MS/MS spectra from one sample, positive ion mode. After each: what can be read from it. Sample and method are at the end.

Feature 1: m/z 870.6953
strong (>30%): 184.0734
Ion C50H97NO8P+, likely [M+H]+ of C50H96NO8P; structure open. Likely class: Glycerophospholipids. Estimated probability 0.96.
Peak formulas, by exact mass: 184.0734 C5H15NO4P+

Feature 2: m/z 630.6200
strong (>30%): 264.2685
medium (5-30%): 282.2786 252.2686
Cer 18:1;O2/24:1, C42H81NO3, [M+H-H2O]+; ceramide by its class-specific fragments. Double-bond positions are not determined.
Peak formulas, by exact mass: 252.2686 C17H34N+; 264.2685 C18H34N+; 282.2786 C18H36NO+

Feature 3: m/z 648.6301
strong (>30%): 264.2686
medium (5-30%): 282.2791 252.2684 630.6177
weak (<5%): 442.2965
Fragments are those of a ceramide. Mass fits Cer 18:1;O2/24:1, C42H81NO3, as [M+H]+.
Peak formulas, by exact mass: 252.2684 C17H34N+; 264.2686 C18H34N+; 282.2791 C18H36NO+; 630.6177 C42H80NO2+ (loss of H2O)

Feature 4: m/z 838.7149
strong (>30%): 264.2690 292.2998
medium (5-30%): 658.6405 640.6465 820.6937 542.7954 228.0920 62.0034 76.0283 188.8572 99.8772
hexosylceramide; HexCer 44:2;O2; C50H95NO8; [M+H]+.
Peak formulas, by exact mass: 62.0034 C4N+; 264.2690 C18H34N+; 292.2998 C20H38N+; 658.6405 C48H82+•

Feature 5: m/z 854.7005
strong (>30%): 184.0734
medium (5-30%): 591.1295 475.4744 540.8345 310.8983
Level 3: PC O-42:3 | C50H96NO7P | [M+H]+. Sum composition; the individual chains are not resolved.
Peak formulas, by exact mass: 184.0734 C5H15NO4P+

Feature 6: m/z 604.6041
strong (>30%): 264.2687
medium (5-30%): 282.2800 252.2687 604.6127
Lipid: Cer 18:1;O2/22:0 (C40H79NO3, [M+H-H2O]+). Double-bond positions are not determined.
Peak formulas, by exact mass: 252.2687 C17H34N+; 264.2687 C18H34N+; 282.2800 C18H36NO+

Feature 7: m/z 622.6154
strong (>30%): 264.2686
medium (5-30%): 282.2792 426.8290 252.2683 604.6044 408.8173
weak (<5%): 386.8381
ceramide; Cer 18:1;O2/22:0; C40H79NO3; [M+H]+. Double-bond positions are not determined.
Peak formulas, by exact mass: 252.2683 C17H34N+; 264.2686 C18H34N+; 282.2792 C18H36NO+; 604.6044 C40H78NO2+ (loss of H2O)

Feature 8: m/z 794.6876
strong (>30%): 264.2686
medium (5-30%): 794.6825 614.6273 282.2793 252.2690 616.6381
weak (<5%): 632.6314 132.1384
Ion C48H92NO7+, likely [M+H-H2O]+ of C48H93NO8; structure open. Likely class: Sphingolipids. Estimated probability 0.97.
Peak formulas, by exact mass: 132.1384 C7H18NO+; 252.2690 C17H34N+; 264.2686 C18H34N+; 282.2793 C18H36NO+; 616.6381 C42H82NO+; 794.6825 C48H92NO7+ (precursor)

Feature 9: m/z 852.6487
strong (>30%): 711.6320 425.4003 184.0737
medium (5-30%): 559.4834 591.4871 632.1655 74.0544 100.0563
Composition C49H91NO8P+; not identified further. Likely class: Glycerophospholipids. Estimated probability 1.00.
Peak formulas, by exact mass: 184.0737 C5H15NO4P+; 425.4003 C27H53O3+; 559.4834 C33H68O4P+; 711.6320 C47H83O4+

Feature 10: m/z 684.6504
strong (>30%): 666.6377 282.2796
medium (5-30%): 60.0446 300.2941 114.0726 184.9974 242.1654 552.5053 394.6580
Ion C42H86NO5+, likely [M+H]+ of C42H85NO5; structure open. Likely class: Sphingolipids. Estimated probability 0.96.
Peak formulas, by exact mass: 60.0446 C2H6NO+; 282.2796 C18H36NO+; 666.6377 C42H84NO4+ (loss of H2O)

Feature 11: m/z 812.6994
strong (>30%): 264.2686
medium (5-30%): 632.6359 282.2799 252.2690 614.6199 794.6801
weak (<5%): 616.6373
hexosylceramide; HexCer 18:1;O2/24:0; C48H93NO8; [M+H]+. Double-bond positions are not determined.
Peak formulas, by exact mass: 252.2690 C17H34N+; 264.2686 C18H34N+; 282.2799 C18H36NO+; 616.6373 C42H82NO+; 632.6359 C42H82NO2+

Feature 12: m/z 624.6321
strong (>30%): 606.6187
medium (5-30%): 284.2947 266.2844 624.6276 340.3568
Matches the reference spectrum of Cer 40:0;O2: C40H81NO3, ion [M+H]+. Belongs to ceramide.
Peak formulas, by exact mass: 266.2844 C18H36N+; 284.2947 C18H38NO+; 340.3568 C22H46NO+; 606.6187 C40H80NO2+ (loss of H2O); 624.6276 C40H82NO3+ (precursor)

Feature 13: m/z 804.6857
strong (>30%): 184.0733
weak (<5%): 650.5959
[M+H]+ of PC O-38:0, C46H94NO7P (rule-based lipid annotation).
Peak formulas, by exact mass: 184.0733 C5H15NO4P+

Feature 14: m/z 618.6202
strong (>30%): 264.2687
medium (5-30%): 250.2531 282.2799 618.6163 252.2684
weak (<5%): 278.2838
Head-group and chain ions give ceramide: Cer 18:1;O2/23:0, C41H81NO3, [M+H-H2O]+.
Peak formulas, by exact mass: 250.2531 C17H32N+; 252.2684 C17H34N+; 264.2687 C18H34N+; 278.2838 C19H36N+; 282.2799 C18H36NO+; 618.6163 C41H80NO2+ (precursor)

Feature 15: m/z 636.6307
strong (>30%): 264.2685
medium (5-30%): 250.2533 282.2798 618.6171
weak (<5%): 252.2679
Cer 18:1;O2/23:0, C41H81NO3, [M+H]+; ceramide by its class-specific fragments.
Peak formulas, by exact mass: 250.2533 C17H32N+; 252.2679 C17H34N+; 264.2685 C18H34N+; 282.2798 C18H36NO+; 618.6171 C41H80NO2+ (loss of H2O)

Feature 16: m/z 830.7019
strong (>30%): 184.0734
[M+H]+ of PC O-40:1, C48H96NO7P (rule-based lipid annotation). Sum composition; the individual chains are not resolved.
Peak formulas, by exact mass: 184.0734 C5H15NO4P+

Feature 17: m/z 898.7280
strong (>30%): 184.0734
Lipid: PC 44:2 (C52H100NO8P, [M+H]+). Sum composition; the individual chains are not resolved.
Peak formulas, by exact mass: 184.0734 C5H15NO4P+

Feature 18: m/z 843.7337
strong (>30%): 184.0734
[M+H]+ of SM 44:1;O2, C49H99N2O6P (rule-based lipid annotation). Only the total of carbons and double bonds is known.
Peak formulas, by exact mass: 184.0734 C5H15NO4P+

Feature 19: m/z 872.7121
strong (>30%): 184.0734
phosphatidylcholine; PC 42:1; C50H98NO8P; [M+H]+. Sum composition; the individual chains are not resolved.
Peak formulas, by exact mass: 184.0734 C5H15NO4P+

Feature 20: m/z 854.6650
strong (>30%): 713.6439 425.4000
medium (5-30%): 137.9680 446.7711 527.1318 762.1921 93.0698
[M+H]+ of PE 44:3, C49H92NO8P (rule-based lipid annotation).
Peak formulas, by exact mass: 93.0698 C7H9+; 425.4000 C27H53O3+; 713.6439 C47H85O4+

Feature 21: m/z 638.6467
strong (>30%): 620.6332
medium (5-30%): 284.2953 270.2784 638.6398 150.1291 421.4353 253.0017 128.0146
Ion C41H84NO3+, likely [M+H]+ of C41H83NO3; structure open. Likely class: Sphingolipids. Estimated probability 0.98.
Peak formulas, by exact mass: 270.2784 C17H36NO+; 284.2953 C18H38NO+; 620.6332 C41H82NO2+ (loss of H2O); 638.6398 C41H84NO3+ (precursor)

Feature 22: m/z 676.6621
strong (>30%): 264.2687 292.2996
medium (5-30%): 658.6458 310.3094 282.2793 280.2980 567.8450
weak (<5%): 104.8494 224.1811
Lipid: Cer 44:2;O2 (C44H85NO3, [M+H]+).
Peak formulas, by exact mass: 264.2687 C18H34N+; 282.2793 C18H36NO+; 292.2996 C20H38N+; 310.3094 C20H40NO+

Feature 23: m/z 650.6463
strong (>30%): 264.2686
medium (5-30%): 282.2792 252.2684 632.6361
ceramide; Cer 18:1;O2/24:0; C42H83NO3; [M+H]+. Double-bond positions are not determined.
Peak formulas, by exact mass: 252.2684 C17H34N+; 264.2686 C18H34N+; 282.2792 C18H36NO+; 632.6361 C42H82NO2+ (loss of H2O)

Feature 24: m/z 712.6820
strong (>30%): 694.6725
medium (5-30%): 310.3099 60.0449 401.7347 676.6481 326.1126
Ion C44H90NO5+, likely [M+H]+ of C44H89NO5; structure open. Likely class: Sphingolipids. Estimated probability 0.98.
Peak formulas, by exact mass: 60.0449 C2H6NO+; 310.3099 C20H40NO+; 694.6725 C44H88NO4+ (loss of H2O)

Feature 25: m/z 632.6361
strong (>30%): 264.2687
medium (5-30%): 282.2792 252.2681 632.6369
Lipid: Cer 18:1;O2/24:0 (C42H83NO3, [M+H-H2O]+). Double-bond positions are not determined.
Peak formulas, by exact mass: 252.2681 C17H34N+; 264.2687 C18H34N+; 282.2792 C18H36NO+; 632.6369 C42H82NO2+ (precursor)

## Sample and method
Organism: Homo sapiens
Mass spectrometer: Thermo Q Exactive Orbitrap
Run details: extract: butanol-methanol (1:1); method: positive polarity, reversed-phase C18; strain: LNCaP AI; material: LNCaP AI cells; chromatography: Reversed phase; Acquity CSH C18 (100 x 2.1mm, 1.7um)
Data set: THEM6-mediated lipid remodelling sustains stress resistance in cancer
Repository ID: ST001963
